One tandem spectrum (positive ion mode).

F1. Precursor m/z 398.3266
{(81.070, 43)(C6H9+)  (82.065, 48)(C5H8N+)  (83.049, 30)(C5H7O+)  (83.086, 29)(C6H11+)  (89.060, 24)  (93.070, 25)(C7H9+)  (95.086, 69)(C7H11+)  (98.060, 26)(C5H8NO+)  (99.044, 24)(C5H7O2+)  (100.076, 30)(C5H10NO+)  (102.128, 22)(C6H16N+)  (105.034, 50)(C7H5O+)  (107.086, 44)(C8H11+)  (109.101, 53)(C8H13+)  (121.065, 22)(C8H9O+)  (121.101, 31)(C9H13+)  (123.117, 27)(C9H15+)  (133.101, 31)(C10H13+)  (135.117, 21)(C10H15+)  (153.092, 28)(C9H13O2+)  (154.123, 42)(C9H16NO+)  (159.117, 26)(C12H15+)  (163.076, 100)(C10H11O2+)  (201.148, 24)(C11H21O3+)  (216.196, 83)(C12H26NO2+)  (219.174, 23)  (229.179, 30)(C13H25O3+)  (353.253, 30)}
ID: Best ion formula, uncertain: C23H44NO4+. Retention 649 s.

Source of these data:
Source given for the study: environmental samples
Acquired on: Q Exactive
Study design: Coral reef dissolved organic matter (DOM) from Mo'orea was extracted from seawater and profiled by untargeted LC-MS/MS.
Setting: coral reef, Mo'orea
Method: Q Exactive LC-MS/MS, PPL extract
Material: seawater DOM (PPL extract)
Study: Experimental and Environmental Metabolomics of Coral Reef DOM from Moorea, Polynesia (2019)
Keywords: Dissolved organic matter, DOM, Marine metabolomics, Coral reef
